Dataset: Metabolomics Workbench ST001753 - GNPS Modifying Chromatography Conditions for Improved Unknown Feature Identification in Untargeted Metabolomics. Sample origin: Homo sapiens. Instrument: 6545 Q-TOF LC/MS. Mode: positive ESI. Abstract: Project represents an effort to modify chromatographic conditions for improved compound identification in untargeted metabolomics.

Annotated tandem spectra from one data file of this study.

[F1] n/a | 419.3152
356.7959:52 279.7978:24 239.0736:53 149.0224:838[C8H5O3+] 85.1009:413[C6H13+] 72.0892:65 71.0855:999[C5H11+] 57.0700:394[C4H9+] 44.0569:27 43.0541:183[C3H7+]
Annotation: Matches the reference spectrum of Bis(3,5,5-trimethylhexyl) phthalate. Formula C26H42O4, ion [M+H]+, structure CC(CCOC(=O)c1ccccc1C(=O)OCCC(C)CC(C)(C)C)CC(C)(C)C. A positional isomer or stereoisomer could give the same spectrum.

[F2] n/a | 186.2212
186.2210:999[C12H28N+ (precursor)] 130.1582:502[C8H20N+ (C4H8 lost)] 128.1437:48[C8H18N+ (C4H10 lost)] 100.1096:12 74.0968:245[C4H12N+] 72.0781:20 57.0700:435[C4H9+] 41.0387:135[C3H5+]
Annotation: Composition C12H28N+; not identified further. Likely class: Organonitrogen compounds. Estimated probability 1.00.

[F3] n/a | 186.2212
186.2209:999[C12H28N+ (precursor)] 130.1586:507[C8H20N+ (C4H8 lost)] 130.1312:15 128.1418:38 86.0951:13 74.0965:133[C4H12N+] 72.0814:23[C4H10N+] 57.0702:370[C4H9+] 44.0513:25 41.0391:169[C3H5+]
Annotation: Composition C12H28N+; not identified further. Likely class: Organonitrogen compounds. Estimated probability 1.00.

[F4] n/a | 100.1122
100.1112:144[C6H14N+ (precursor)] 72.9378:59 72.0809:390[C4H10N+ (C2H4 lost)] 71.9291:86 69.0342:111 58.0647:48[C3H8N+ (C3H6 lost)] 58.0294:240 55.0545:410[C4H7+ (C2H7N lost)] 44.0500:999[C2H6N+ (C4H8 lost)] 41.0385:99[C3H5+ (C3H9N lost)]
Annotation: Likely formula C6H13N ([M+H]+, ion C6H14N+). Estimated probability 0.97.
Candidates for C6H13N [M+H]+, with the chance of each: CC1CCCCN1 (0.13); Cyclohexylamine, NC1CCCCC1 (0.06); 2,5-dimethylpyrrolidine, CC1CCC(C)N1 (0.03); none of these (0.78)

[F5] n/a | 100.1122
100.1120:359[C6H14N+ (precursor)] 72.9378:80 72.0809:197[C4H10N+ (C2H4 lost)] 58.0289:220 56.0506:68 55.0545:245[C4H7+ (C2H7N lost)] 45.0339:61 44.0501:999[C2H6N+ (C4H8 lost)] 42.0335:74[C2H4N+ (C4H10 lost)] 41.0388:167[C3H5+ (C3H9N lost)]
Annotation: Likely formula C6H13N ([M+H]+, ion C6H14N+). Estimated probability 0.97.
Candidates for C6H13N [M+H]+, with the chance of each: CC1CCCCN1 (0.13); Cyclohexylamine, NC1CCCCC1 (0.06); 2,5-dimethylpyrrolidine, CC1CCC(C)N1 (0.03); none of these (0.78)

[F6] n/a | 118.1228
118.1225:270[C6H16NO+ (precursor)] 100.1118:590[C6H14N+ (H2O lost)] 74.0966:270[C4H12N+ (C2H4O lost)] 72.0808:773[C4H10N+ (C2H6O lost)] 70.0648:29[C4H8N+ (C2H8O lost)] 59.0735:41 58.0654:174[C3H8N+ (C3H8O lost)] 46.0659:79[C2H8N+ (C4H8O lost)] 45.0341:466[C2H5O+ (C4H11N lost)] 44.0500:999[C2H6N+ (C4H10O lost)]
Annotation: C6H15NO, seen as [M+H]+. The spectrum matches N,N-Diethylethanolamine, CCN(CC)CCO (MSI level 2). A positional isomer or stereoisomer could give the same spectrum. Compound class: Organonitrogen compounds.

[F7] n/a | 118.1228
118.1213:215[C6H16NO+ (precursor)] 100.1113:568[C6H14N+ (H2O lost)] 74.0960:295[C4H12N+ (C2H4O lost)] 72.0806:686[C4H10N+ (C2H6O lost)] 70.0650:38[C4H8N+ (C2H8O lost)] 59.0728:55 58.0649:142[C3H8N+ (C3H8O lost)] 46.0649:105[C2H8N+ (C4H8O lost)] 45.0334:373[C2H5O+ (C4H11N lost)] 44.0496:999[C2H6N+ (C4H10O lost)]
Annotation: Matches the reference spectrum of N,N-Diethylethanolamine. Formula C6H15NO, ion [M+H]+, structure CCN(CC)CCO. Belongs to Organic nitrogen compounds / Organonitrogen compounds.

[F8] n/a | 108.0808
108.0798:999[C7H10N+ (precursor)] 106.0626:21 92.0494:101[C6H6N+ (CH4 lost)] 90.0621:20 80.0484:52[C5H6N+ (C2H4 lost)] 67.0537:219[C5H7+ (C2H3N lost)] 65.0383:138[C5H5+ (C2H5N lost)] 59.0731:51 42.0337:49[C2H4N+ (C5H6 lost)] 41.0389:127[C3H5+ (C4H5N lost)]
Annotation: 2,6-Dimethylpyridine, C7H9N, [M+H]+, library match (level 2). SMILES c1ccc(C)nc1C. (Pyridines and derivatives)

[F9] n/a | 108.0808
108.0798:999[C7H10N+ (precursor)] 93.0575:46[C6H7N+•] 92.0486:126[C6H6N+ (CH4 lost)] 80.0487:84[C5H6N+ (C2H4 lost)] 67.0544:285[C5H7+ (C2H3N lost)] 66.0470:23 65.0384:214[C5H5+ (C2H5N lost)] 45.0325:46 42.0332:42[C2H4N+ (C5H6 lost)] 41.0378:34[C3H5+ (C4H5N lost)]
Annotation: Level 2: 2,6-Dimethylpyridine | C7H9N | [M+H]+ | Cc1cccc(C)n1. Belongs to Organoheterocyclic compounds / Pyridines and derivatives.

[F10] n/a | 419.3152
369.8052:44 304.9110:32 237.0773:41 167.0327:80[C8H7O4+] 149.0233:758[C8H5O3+] 107.9644:64 85.1012:493[C6H13+] 71.0851:999[C5H11+] 57.0698:725[C4H9+] 43.0545:197[C3H7+]
Annotation: C26H42O4, seen as [M+H]+. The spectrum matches Bis(3,5,5-trimethylhexyl) phthalate, CC(C)(C)CC(C)CCOC(=O)c1ccccc1C(=O)OCCC(C)CC(C)(C)C (MSI level 2). Stereochemistry is not determined.

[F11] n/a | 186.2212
186.2208:999[C12H28N+ (precursor)] 153.9773:10 130.1580:430[C8H20N+ (piece *N(CCCC)CCCC)] 128.1425:30[C8H18N+ (piece *N(CCCC)CCCC)] 86.0951:26 74.0962:158[C4H12N+] 57.0697:307[C4H9+ (piece *CCCC)] 41.0388:170
Annotation: [M+H]+, C12H27N, CCCCN(CCCC)CCCC, Tributylamine [level 2]

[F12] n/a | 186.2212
186.2204:999[C12H28N+ (precursor)] 130.1584:505[C8H20N+ (piece *N(CCCC)CCCC)] 128.1420:25[C8H18N+ (piece *N(CCCC)CCCC)] 86.0964:23[C5H12N+] 77.0207:19 74.0971:218[C4H12N+] 57.0701:308[C4H9+ (piece *CCCC)] 41.0391:229
Annotation: [M+H]+, C12H27N, CCCCN(CCCC)CCCC, Tributylamine [level 2]

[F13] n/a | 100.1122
100.1122:361[C6H14N+ (precursor)] 83.0846:76[C6H11+ (NH3 lost)] 72.9369:79 72.0807:277[C4H10N+ (C2H4 lost)] 71.9298:76 69.0338:111 58.0291:327 55.0544:235[C4H7+ (C2H7N lost)] 44.0498:999[C2H6N+ (C4H8 lost)] 42.0344:76[C2H4N+ (C4H10 lost)]
Annotation: Likely formula C6H13N ([M+H]+, ion C6H14N+). Estimated probability 0.97.
Candidates for C6H13N [M+H]+, with the chance of each: CC1CCCCN1 (0.13); Cyclohexylamine, NC1CCCCC1 (0.06); 2,5-dimethylpyrrolidine, CC1CCC(C)N1 (0.03); none of these (0.78)

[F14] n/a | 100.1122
100.1120:266[C6H14N+ (precursor)] 98.0603:58 72.0808:472[C4H10N+ (C2H4 lost)] 71.9286:56 69.0345:90 58.0288:230 55.0549:281[C4H7+ (C2H7N lost)] 44.0500:999[C2H6N+ (C4H8 lost)] 42.0336:104[C2H4N+ (C4H10 lost)] 41.0390:124[C3H5+ (C3H9N lost)]
Annotation: Likely formula C6H13N ([M+H]+, ion C6H14N+). Estimated probability 0.97.
Candidates for C6H13N [M+H]+, with the chance of each: CC1CCCCN1 (0.13); Cyclohexylamine, NC1CCCCC1 (0.06); 2,5-dimethylpyrrolidine, CC1CCC(C)N1 (0.03); none of these (0.78)

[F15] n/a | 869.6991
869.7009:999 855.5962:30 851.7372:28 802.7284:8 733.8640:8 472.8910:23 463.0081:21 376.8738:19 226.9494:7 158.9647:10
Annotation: Unknown.

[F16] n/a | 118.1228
118.1223:233[C6H16NO+ (precursor)] 100.1118:546[C6H14N+ (H2O lost)] 90.0910:47 74.0969:305[C4H12N+ (C2H4O lost)] 72.0810:850[C4H10N+ (C2H6O lost)] 59.0732:61 58.0657:135[C3H8N+ (C3H8O lost)] 46.0655:139[C2H8N+ (C4H8O lost)] 45.0341:425[C2H5O+ (C4H11N lost)] 44.0499:999[C2H6N+ (C4H10O lost)]
Annotation: Putatively N,N-Diethylethanolamine (C6H15NO, [M+H]+): CCN(CC)CCO Isomers are not excluded.

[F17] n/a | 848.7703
848.7681:433[C53H102NO6+ (precursor)] 781.5615:67 604.5378:67 603.5321:206[C39H71O4+] 578.5238:108 577.5168:675[C37H69O4+] 575.5015:671[C37H67O4+] 550.4916:210 549.4847:999[C35H65O4+] 186.2211:472[C12H28N+]
Annotation: Composition C53H102NO6+; not identified further. Likely class: Glycerolipids. Estimated probability 0.99.

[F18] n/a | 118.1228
118.1219:292[C6H16NO+ (precursor)] 100.1120:543[C6H14N+ (H2O lost)] 74.0964:335[C4H12N+ (C2H4O lost)] 72.0808:911[C4H10N+ (C2H6O lost)] 59.0729:80 58.0653:210[C3H8N+ (C3H8O lost)] 57.0577:21 46.0657:103[C2H8N+ (C4H8O lost)] 45.0338:428[C2H5O+ (C4H11N lost)] 44.0500:999[C2H6N+ (C4H10O lost)]
Annotation: N,N-Diethylethanolamine, C6H15NO, [M+H]+, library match (level 2). SMILES CCN(CC)CCO. Belongs to Organonitrogen compounds.

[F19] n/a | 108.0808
108.0804:999[C7H10N+ (precursor)] 93.0573:105[C6H7N+•] 92.0489:99[C6H6N+ (CH4 lost)] 81.0694:67 81.0570:118 80.0507:41 67.0541:155[C5H7+ (C2H3N lost)] 66.0330:39 65.0383:187[C5H5+ (C2H5N lost)] 41.0380:167[C3H5+ (C4H5N lost)]
Annotation: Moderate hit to 2,6-Dimethylpyridine, Cc1cccc(C)n1; C7H9N as [M+H]+. The formula is firmer than the structure. Belongs to Organoheterocyclic compounds / Pyridines and derivatives.

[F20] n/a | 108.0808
108.0804:999[C7H10N+ (precursor)] 92.0492:120[C6H6N+ (CH4 lost)] 91.0401:22 81.0558:59 80.0481:16 79.0520:25 67.0547:163[C5H7+ (C2H3N lost)] 66.0457:18 65.0394:131[C5H5+ (C2H5N lost)] 41.0390:119[C3H5+ (C4H5N lost)]
Annotation: Tentative: 2,6-Dimethylpyridine (C7H9N, [M+H]+), Cc1cccc(C)n1, or a close isomer.

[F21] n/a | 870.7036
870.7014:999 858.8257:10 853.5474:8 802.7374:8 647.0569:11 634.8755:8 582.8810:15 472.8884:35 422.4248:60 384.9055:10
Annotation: No annotation.

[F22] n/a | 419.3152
345.8041:69 324.8488:74 149.0231:814[C8H5O3+] 100.1122:92 85.1011:558[C6H13+] 72.0882:78 71.0848:999[C5H11+] 57.0705:867[C4H9+] 46.0661:78 43.0546:407[C3H7+]
Annotation: [M+H]+, C26H42O4, CC(CCOC(=O)c1ccccc1C(=O)OCCC(C)CC(C)(C)C)CC(C)(C)C, Bis(3,5,5-trimethylhexyl) phthalate [level 2] Regioisomers cannot be ruled out by MS2.

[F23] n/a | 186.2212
186.2200:999[C12H28N+ (precursor)] 130.1584:612[C8H20N+ (C4H8 lost)] 128.1404:39 96.9345:15 86.0958:23 74.0961:150[C4H12N+] 57.0698:674[C4H9+] 41.0385:92[C3H5+]
Annotation: Composition C12H28N+; not identified further. Likely class: Organonitrogen compounds. Estimated probability 1.00.

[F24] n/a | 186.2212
186.2208:999[C12H28N+ (precursor)] 130.1588:545[C8H20N+ (C4H8 lost)] 128.1437:15 108.9703:16 74.0962:94[C4H12N+] 67.0514:19 57.0700:285[C4H9+] 41.0388:124[C3H5+]
Annotation: Composition C12H28N+; not identified further. Estimated probability 1.00.

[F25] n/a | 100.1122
100.1119:341[C6H14N+ (precursor)] 98.0594:61 72.0811:436[C4H10N+ (C2H4 lost)] 71.9288:96 58.0291:413 56.0488:60[C3H6N+ (C3H8 lost)] 55.9348:69 55.0543:342[C4H7+ (C2H7N lost)] 44.0499:999[C2H6N+ (C4H8 lost)] 41.0387:150[C3H5+ (C3H9N lost)]
Annotation: Likely formula C6H13N ([M+H]+, ion C6H14N+). Estimated probability 0.97.
Candidates for C6H13N [M+H]+, with the chance of each: CC1CCCCN1 (0.13); Cyclohexylamine, NC1CCCCC1 (0.06); 2,5-dimethylpyrrolidine, CC1CCC(C)N1 (0.03); none of these (0.78)

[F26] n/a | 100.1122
100.1123:240[C6H14N+ (precursor)] 83.0862:84[C6H11+ (NH3 lost)] 72.9367:79 72.0811:472[C4H10N+ (C2H4 lost)] 71.9287:108 69.0336:90 58.0287:375 55.0546:292[C4H7+ (C2H7N lost)] 44.0500:999[C2H6N+ (C4H8 lost)] 41.0391:116[C3H5+ (C3H9N lost)]
Annotation: Likely formula C6H13N ([M+H]+, ion C6H14N+). Estimated probability 0.97.
Candidates for C6H13N [M+H]+, with the chance of each: CC1CCCCN1 (0.13); Cyclohexylamine, NC1CCCCC1 (0.06); 2,5-dimethylpyrrolidine, CC1CCC(C)N1 (0.03); none of these (0.78)

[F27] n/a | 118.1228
118.1229:297[C6H16NO+ (precursor)] 100.1121:579[C6H14N+ (H2O lost)] 74.0964:242[C4H12N+ (C2H4O lost)] 72.0811:696[C4H10N+ (C2H6O lost)] 70.0659:49[C4H8N+ (C2H8O lost)] 59.0735:77 58.0654:156[C3H8N+ (C3H8O lost)] 46.0652:82[C2H8N+ (C4H8O lost)] 45.0342:515[C2H5O+ (C4H11N lost)] 44.0501:999[C2H6N+ (C4H10O lost)]
Annotation: C6H15NO, seen as [M+H]+. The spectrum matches N,N-Diethylethanolamine, CCN(CC)CCO (MSI level 2). Isomers are not excluded. Compound class: Organic nitrogen compounds > Organonitrogen compounds.

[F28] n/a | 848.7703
848.7678:296[C53H102NO6+ (precursor)] 831.7515:56 603.5383:210 578.5110:51[C36H68NO4+] 577.5171:502[C37H69O4+] 576.5037:173 575.5051:575[C37H67O4+] 550.4894:157 549.4871:999[C35H65O4+] 186.2221:231[C12H28N+]
Annotation: Composition C53H102NO6+; not identified further. Likely class: Glycerolipids. Estimated probability 1.00.

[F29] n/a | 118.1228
118.1227:277[C6H16NO+ (precursor)] 100.1121:497[C6H14N+ (H2O lost)] 90.0910:25 74.0969:296[C4H12N+ (C2H4O lost)] 72.0812:816[C4H10N+ (C2H6O lost)] 59.0734:85 58.0652:206[C3H8N+ (C3H8O lost)] 46.0653:112[C2H8N+ (C4H8O lost)] 45.0342:574[C2H5O+ (C4H11N lost)] 44.0501:999[C2H6N+ (C4H10O lost)]
Annotation: C6H15NO, seen as [M+H]+. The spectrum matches N,N-Diethylethanolamine, N(CC)(CC)CCO (MSI level 2). No standard was run, so an isomer is possible.

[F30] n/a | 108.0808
108.0804:999[C7H10N+ (precursor)] 106.0655:25 93.0578:72[C6H7N+•] 92.0486:158[C6H6N+ (CH4 lost)] 80.0482:48 79.0526:16 67.0540:207[C5H7+ (C2H3N lost)] 66.0462:15 65.0382:156[C5H5+ (C2H5N lost)] 41.0385:59[C3H5+ (C4H5N lost)]
Annotation: [M+H]+, C7H9N, c1(C)cccc(C)n1, 2,6-Dimethylpyridine [level 2] No standard was run, so an isomer is possible. Compound class: Pyridines and derivatives.

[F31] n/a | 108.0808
108.0806:999[C7H10N+ (precursor)] 93.0563:68[C6H7N+•] 92.0504:128 81.0551:30 67.0547:233[C5H7+ (C2H3N lost)] 65.0376:83[C5H5+ (C2H5N lost)] 64.0304:44 45.0319:37 42.0339:53[C2H4N+ (C5H6 lost)] 41.0393:191[C3H5+ (C4H5N lost)]
Annotation: Putatively 2,6-Dimethylpyridine (C7H9N, [M+H]+): Cc1cccc(C)n1 Stereochemistry is not determined. (Pyridines and derivatives)

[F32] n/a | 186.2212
186.2211:999[C12H28N+ (precursor)] 130.1586:505[C8H20N+ (piece *N(CCCC)CCCC)] 128.1432:33[C8H18N+ (piece *N(CCCC)CCCC)] 86.0963:36[C5H12N+] 74.0962:143[C4H12N+] 72.0805:19[C4H10N+] 57.0700:223[C4H9+ (piece *CCCC)] 45.0149:10 44.0494:28 41.0386:96
Annotation: Neutral formula C12H27N ([M+H]+); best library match Tributylamine, SMILES CCCCN(CCCC)CCCC.

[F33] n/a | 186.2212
186.2205:999[C12H28N+ (precursor)] 130.1582:519[C8H20N+ (piece *N(CCCC)CCCC)] 128.1435:27[C8H18N+ (piece *N(CCCC)CCCC)] 74.0967:184[C4H12N+] 72.0809:53[C4H10N+] 57.0698:318[C4H9+ (piece *CCCC)] 41.0385:150
Annotation: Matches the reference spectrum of Tributylamine. Formula C12H27N, ion [M+H]+, structure CCCCN(CCCC)CCCC. Isomers are not excluded.

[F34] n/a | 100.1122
100.1121:247[C6H14N+ (precursor)] 72.9376:65 72.0810:446[C4H10N+ (C2H4 lost)] 71.9290:42 70.0655:60[C4H8N+ (C2H6 lost)] 58.0291:281 55.0540:386[C4H7+ (C2H7N lost)] 44.0500:999[C2H6N+ (C4H8 lost)] 42.0339:33 41.0386:110[C3H5+ (C3H9N lost)]
Annotation: Likely formula C6H13N ([M+H]+, ion C6H14N+). Estimated probability 0.97.
Candidates for C6H13N [M+H]+, with the chance of each: CC1CCCCN1 (0.13); Cyclohexylamine, NC1CCCCC1 (0.06); 2,5-dimethylpyrrolidine, CC1CCC(C)N1 (0.03); none of these (0.78)

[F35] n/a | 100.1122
100.1121:345[C6H14N+ (precursor)] 83.0868:64 72.9378:52 72.0815:472[C4H10N+ (C2H4 lost)] 71.9298:71 69.0339:45 58.0292:212 55.0544:368[C4H7+ (C2H7N lost)] 44.0502:999[C2H6N+ (C4H8 lost)] 41.0393:49[C3H5+ (C3H9N lost)]
Annotation: Likely formula C6H13N ([M+H]+, ion C6H14N+). Estimated probability 0.97.
Candidates for C6H13N [M+H]+, with the chance of each: CC1CCCCN1 (0.13); Cyclohexylamine, NC1CCCCC1 (0.06); 2,5-dimethylpyrrolidine, CC1CCC(C)N1 (0.03); none of these (0.78)

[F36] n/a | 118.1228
118.1221:294[C6H16NO+ (precursor)] 100.1119:573[C6H14N+ (H2O lost)] 74.0964:227[C4H12N+ (C2H4O lost)] 72.0805:692[C4H10N+ (C2H6O lost)] 59.0729:64 58.0651:135[C3H8N+ (C3H8O lost)] 46.0652:113[C2H8N+ (C4H8O lost)] 45.0339:461[C2H5O+ (C4H11N lost)] 44.0496:999[C2H6N+ (C4H10O lost)] 42.0339:34
Annotation: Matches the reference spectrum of N,N-Diethylethanolamine. Formula C6H15NO, ion [M+H]+, structure CCN(CC)CCO. A positional isomer or stereoisomer could give the same spectrum.

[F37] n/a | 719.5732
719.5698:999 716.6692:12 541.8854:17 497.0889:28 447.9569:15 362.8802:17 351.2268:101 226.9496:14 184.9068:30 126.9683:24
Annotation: No confident match or formula.

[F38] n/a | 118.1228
118.1224:200[C6H16NO+ (precursor)] 100.1122:467[C6H14N+ (H2O lost)] 74.0969:308[C4H12N+ (C2H4O lost)] 72.0811:746[C4H10N+ (C2H6O lost)] 59.0732:109 58.0654:172[C3H8N+ (C3H8O lost)] 46.0655:97[C2H8N+ (C4H8O lost)] 45.0341:439[C2H5O+ (C4H11N lost)] 44.0504:999[C2H6N+ (C4H10O lost)] 42.0341:32
Annotation: C6H15NO, seen as [M+H]+. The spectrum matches N,N-Diethylethanolamine, CCN(CC)CCO (MSI level 2).
